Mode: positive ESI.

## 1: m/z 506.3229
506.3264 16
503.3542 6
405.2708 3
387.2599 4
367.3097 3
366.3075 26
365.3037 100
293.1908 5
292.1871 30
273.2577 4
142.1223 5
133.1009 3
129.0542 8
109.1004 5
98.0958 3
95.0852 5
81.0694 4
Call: Lipid: LPE 20:2 (C25H48NO7P, [M+H]+). RT = 11.4 min.
Peaks:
- 95.0852 = C7H11+
- 109.1004 = C8H13+
- 129.0542 = C6H9O3+
- 142.1223 = C8H16NO+
- 365.3037 = C23H41O3+ (loss of C2H8NO4P)
- 506.3264 = precursor

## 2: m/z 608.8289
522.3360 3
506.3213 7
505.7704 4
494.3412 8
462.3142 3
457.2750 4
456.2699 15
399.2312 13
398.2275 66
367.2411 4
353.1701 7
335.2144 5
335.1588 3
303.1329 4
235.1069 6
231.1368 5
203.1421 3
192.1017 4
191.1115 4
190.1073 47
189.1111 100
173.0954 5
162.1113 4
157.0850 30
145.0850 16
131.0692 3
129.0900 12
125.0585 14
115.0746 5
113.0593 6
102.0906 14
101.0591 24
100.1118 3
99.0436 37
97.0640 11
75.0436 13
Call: No annotation. RT = 11.9 min

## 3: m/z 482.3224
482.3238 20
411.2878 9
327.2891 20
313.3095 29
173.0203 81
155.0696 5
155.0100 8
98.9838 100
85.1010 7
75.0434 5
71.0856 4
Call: Composition C23H49NO7P+; not identified further. (p = 0.91). RT = 11.0 min.
Peaks:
- 75.0434 = C3H7O2+
- 85.1010 = C6H13+
- 98.9838 = H4O4P+
- 155.0100 = C3H8O5P+
- 155.0696 = C8H11O3+
- 173.0203 = C3H10O6P+
- 313.3095 = C20H41O2+ (loss of C3H8NO5P)
- 327.2891 = C20H39O3+ (loss of C3H10NO4P)
- 482.3238 = precursor

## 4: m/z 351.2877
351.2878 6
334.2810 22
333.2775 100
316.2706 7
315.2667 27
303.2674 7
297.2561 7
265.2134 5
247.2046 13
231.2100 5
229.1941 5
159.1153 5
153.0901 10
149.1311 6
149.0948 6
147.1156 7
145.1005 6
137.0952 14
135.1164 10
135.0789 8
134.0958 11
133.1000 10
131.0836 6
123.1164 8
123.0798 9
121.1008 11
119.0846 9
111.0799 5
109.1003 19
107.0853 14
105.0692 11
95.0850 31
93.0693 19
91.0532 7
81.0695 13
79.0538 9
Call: Ion formula probably C22H39O3+. (p = 0.77). RT = 11.9 min.
Peaks:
- 79.0538 = C6H7+
- 81.0695 = C6H9+
- 91.0532 = C7H7+
- 93.0693 = C7H9+
- 95.0850 = C7H11+
- 105.0692 = C8H9+
- 107.0853 = C8H11+
- 109.1003 = C8H13+
- 111.0799 = C7H11O+
- 119.0846 = C9H11+
- 121.1008 = C9H13+
- 123.0798 = C8H11O+
- 123.1164 = C9H15+
- 133.1000 = C10H13+
- 135.0789 = C9H11O+
- 135.1164 = C10H15+
- 137.0952 = C9H13O+
- 145.1005 = C11H13+
- 147.1156 = C11H15+
- 149.0948 = C10H13O+
- 149.1311 = C11H17+
- 153.0901 = C9H13O2+ (loss of C13H26O)
- 159.1153 = C12H15+ (loss of C10H24O3)
- 231.2100 = C17H27+ (loss of C5H12O3)
- 247.2046 = C17H27O+ (loss of C5H12O2)
- 265.2134 = C17H29O2+ (loss of C5H10O)
- 297.2561 = C22H33+ (loss of 3 H2O)
- 303.2674 = C21H35O+ (loss of CH4O2)
- 315.2667 = C22H35O+ (loss of 2 H2O)
- 333.2775 = C22H37O2+ (loss of H2O)
- 351.2878 = precursor

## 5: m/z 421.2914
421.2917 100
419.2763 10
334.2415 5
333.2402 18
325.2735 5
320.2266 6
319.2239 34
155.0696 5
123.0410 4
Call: C23H42NaO5+; most likely C23H42O5 as [M+Na]+. No structure assigned. (p = 0.97). RT = 10.4 min.
Peaks:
- 123.0410 = C5H8NaO2+
- 155.0696 = C8H11O3+
- 325.2735 = C20H37O3+ (loss of C3H5NaO2)
- 421.2917 = precursor

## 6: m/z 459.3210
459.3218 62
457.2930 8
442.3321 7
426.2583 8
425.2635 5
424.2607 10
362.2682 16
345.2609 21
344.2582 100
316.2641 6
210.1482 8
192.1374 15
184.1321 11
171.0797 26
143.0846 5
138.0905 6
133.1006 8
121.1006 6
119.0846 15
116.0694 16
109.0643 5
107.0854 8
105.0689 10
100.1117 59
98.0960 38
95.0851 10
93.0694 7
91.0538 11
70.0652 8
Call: C27H43N2O4+; most likely C27H42N2O4 as [M+H]+. No structure assigned. (p = 0.94). RT = 10.7 min.
Peaks:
- 70.0652 = C4H8N+
- 91.0538 = C7H7+
- 93.0694 = C7H9+
- 95.0851 = C7H11+
- 98.0960 = C6H12N+
- 100.1117 = C6H14N+
- 105.0689 = C8H9+
- 107.0854 = C8H11+
- 109.0643 = C7H9O+
- 116.0694 = C5H10NO2+
- 119.0846 = C9H11+
- 121.1006 = C9H13+
- 133.1006 = C10H13+
- 138.0905 = C8H12NO+
- 143.0846 = C11H11+
- 171.0797 = C12H11O+
- 184.1321 = C10H18NO2+
- 192.1374 = C12H18NO+
- 210.1482 = C12H20NO2+
- 316.2641 = C21H34NO+ (loss of C6H9NO3)
- 344.2582 = C22H34NO2+ (loss of C5H9NO2)
- 362.2682 = C22H36NO3+ (loss of C5H7NO)
- 459.3218 = precursor

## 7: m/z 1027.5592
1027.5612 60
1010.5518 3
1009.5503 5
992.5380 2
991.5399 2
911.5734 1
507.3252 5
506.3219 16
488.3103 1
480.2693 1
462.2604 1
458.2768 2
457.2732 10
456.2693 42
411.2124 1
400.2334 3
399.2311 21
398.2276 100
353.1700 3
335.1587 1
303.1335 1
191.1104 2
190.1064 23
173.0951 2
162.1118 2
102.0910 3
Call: [M+H]+, C50H83N4O16P, COCC(C(O)C(O)C(=O)NCCC(C)c1nc(C=CCC2OC3(CC(O)C2C)OC(C(CC(O)C(C)C(O)C(C)C=C(C)C(C)=CC=CC(C)=CC(N)=O)OC)C(OP(=O)(O)O)C3(C)C)co1)N(C)C, calyculinamide [level 2]. RT = 10.6 min.
Peaks:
- 190.1064 = C8H16NO4+ from *C(=O)C(O)C(O)C(COC)N(C)C
- 1009.5503 = C50H82N4O15P+ (loss of H2O)
- 1027.5612 = precursor

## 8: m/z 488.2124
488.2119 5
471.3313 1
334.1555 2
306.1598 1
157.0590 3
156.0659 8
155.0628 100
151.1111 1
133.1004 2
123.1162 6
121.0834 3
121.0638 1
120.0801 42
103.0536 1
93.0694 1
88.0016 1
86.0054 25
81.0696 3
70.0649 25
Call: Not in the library, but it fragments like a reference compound (CC(C)C(=NC(=O)C(C)CCC(=CCl)Cc1ccccc1)C(=O)N1CCCC1c1nccs1) offset by +2.0157 = +H2. Ion C26H35ClN3O2S+, neutral C26H34ClN3O2S. The link is tentative. RT = 10.4 min.
Peaks:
- 70.0649 = C4H8N+
- 86.0054 = C3H4NS+
- 93.0694 = C7H9+
- 155.0628 = C7H11N2S+
- 488.2119 = precursor

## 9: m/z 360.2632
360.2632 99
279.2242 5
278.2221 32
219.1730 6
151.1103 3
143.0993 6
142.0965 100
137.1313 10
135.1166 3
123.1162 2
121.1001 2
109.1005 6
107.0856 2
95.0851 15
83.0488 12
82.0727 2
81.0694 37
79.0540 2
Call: C21H34N3O2+; most likely C21H33N3O2 as [M+H]+. No structure assigned. Likely class: Prenol lipids. (p = 0.94). RT = 11.6 min.
Candidates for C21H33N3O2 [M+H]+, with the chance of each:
- dotofide, C=C1CCCC(C)(C)C1CCC(C)=CC(=O)NC(=N)NC(=O)C=C(C)C (0.07)
- CC(C)=CCCC(C)=CCCC(C)=CC(=O)NC(=N)NC(=O)C=C(C)C (0.06)
- something else (0.87)
Peaks:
- 81.0694 = C6H9+
- 83.0488 = C5H7O+
- 95.0851 = C7H11+
- 109.1005 = C8H13+
- 137.1313 = C10H17+
- 142.0965 = C6H12N3O+
- 219.1730 = C15H23O+ (loss of C6H11N3O)
- 278.2221 = C16H28N3O+ (loss of C5H6O)
- 360.2632 = precursor

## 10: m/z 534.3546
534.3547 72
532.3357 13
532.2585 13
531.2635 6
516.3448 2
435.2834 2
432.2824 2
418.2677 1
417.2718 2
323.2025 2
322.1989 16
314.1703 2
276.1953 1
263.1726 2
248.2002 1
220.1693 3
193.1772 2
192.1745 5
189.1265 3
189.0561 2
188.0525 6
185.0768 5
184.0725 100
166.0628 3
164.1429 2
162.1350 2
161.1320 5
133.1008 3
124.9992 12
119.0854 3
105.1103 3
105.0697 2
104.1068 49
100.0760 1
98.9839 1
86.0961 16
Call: lysophosphatidylcholine; LPC 19:2; C27H52NO7P; [M+H]+. The chain is known only by its carbons and double bonds. RT = 10.3 min.
Peaks:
- 86.0961 = C5H12N+
- 104.1068 = C5H14NO+
- 124.9992 = C2H6O4P+
- 161.1320 = C12H17+
- 184.0725 = C5H15NO4P+
- 192.1745 = C13H22N+
- 534.3547 = precursor

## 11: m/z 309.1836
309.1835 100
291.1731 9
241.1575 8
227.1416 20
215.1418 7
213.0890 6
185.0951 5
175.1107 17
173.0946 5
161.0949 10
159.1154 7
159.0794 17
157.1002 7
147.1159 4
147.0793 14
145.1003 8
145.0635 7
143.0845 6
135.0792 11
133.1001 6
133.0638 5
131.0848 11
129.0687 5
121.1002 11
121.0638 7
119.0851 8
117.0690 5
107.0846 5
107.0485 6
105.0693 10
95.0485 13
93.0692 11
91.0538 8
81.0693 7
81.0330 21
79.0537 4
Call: Composition C21H25O2+; not identified further. (p = 1.00). RT = 11.5 min.
Candidates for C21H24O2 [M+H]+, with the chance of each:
- CC(C=CCc1ccoc1)=CC=CC(C)=CCCc1ccoc1 (in silico) (0.07)
- CC(=CCCc1ccoc1)CC#CC1(C)CCCc2ccoc21 (0.05)
- something else (0.88)
Peaks:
- 79.0537 = C6H7+
- 81.0330 = C5H5O+
- 81.0693 = C6H9+
- 91.0538 = C7H7+
- 93.0692 = C7H9+
- 95.0485 = C6H7O+
- 105.0693 = C8H9+
- 107.0485 = C7H7O+
- 107.0846 = C8H11+
- 117.0690 = C9H9+ (loss of C12H16O2)
- 119.0851 = C9H11+ (loss of C12H14O2)
- 121.0638 = C8H9O+ (loss of C13H16O)
- 121.1002 = C9H13+ (loss of C12H12O2)
- 129.0687 = C10H9+ (loss of C11H16O2)
- 131.0848 = C10H11+ (loss of C11H14O2)
- 133.0638 = C9H9O+ (loss of C12H16O)
- 133.1001 = C10H13+ (loss of C11H12O2)
- 135.0792 = C9H11O+ (loss of C12H14O)
- 143.0845 = C11H11+ (loss of C10H14O2)
- 145.0635 = C10H9O+ (loss of C11H16O)
- 145.1003 = C11H13+ (loss of C10H12O2)
- 147.0793 = C10H11O+ (loss of C11H14O)
- 147.1159 = C11H15+ (loss of C10H10O2)
- 157.1002 = C12H13+ (loss of C9H12O2)
- 159.0794 = C11H11O+ (loss of C10H14O)
- 159.1154 = C12H15+ (loss of C9H10O2)
- 161.0949 = C11H13O+ (loss of C10H12O)
- 173.0946 = C12H13O+ (loss of C9H12O)
- 175.1107 = C12H15O+ (loss of C9H10O)
- 185.0951 = C13H13O+ (loss of C8H12O)
- 213.0890 = C14H13O2+ (loss of C7H12)
- 215.1418 = C15H19O+ (loss of C6H6O)
- 227.1416 = C16H19O+ (loss of C5H6O)
- 241.1575 = C17H21O+ (loss of C4H4O)
- 291.1731 = C21H23O+ (loss of H2O)
- 309.1835 = precursor

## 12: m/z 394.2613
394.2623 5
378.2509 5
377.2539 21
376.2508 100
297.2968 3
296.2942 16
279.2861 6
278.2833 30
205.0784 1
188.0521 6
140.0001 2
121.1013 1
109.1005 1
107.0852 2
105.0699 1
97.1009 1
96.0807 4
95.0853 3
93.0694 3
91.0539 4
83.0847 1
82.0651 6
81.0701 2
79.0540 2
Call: C19H40NO5S+; most likely C19H39NO5S as [M+H]+. No structure assigned. (p = 0.99). RT = 10.4 min.
Peaks:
- 82.0651 = C5H8N+
- 296.2942 = C19H38NO+ (loss of H2O4S)
- 376.2508 = C19H38NO4S+ (loss of H2O)
- 394.2623 = precursor

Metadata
Species: Discodermia (sponge)
Preparation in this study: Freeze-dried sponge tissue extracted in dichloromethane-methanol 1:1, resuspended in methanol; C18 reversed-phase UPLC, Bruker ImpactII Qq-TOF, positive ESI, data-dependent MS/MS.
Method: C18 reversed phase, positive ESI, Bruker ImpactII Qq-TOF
Material: frozen sponge tissue
Extract: dichloromethane-methanol (1:1)
Setting: Solomon Islands
Title: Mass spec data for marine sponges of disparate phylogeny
Tags: Marine sponge, Natural products
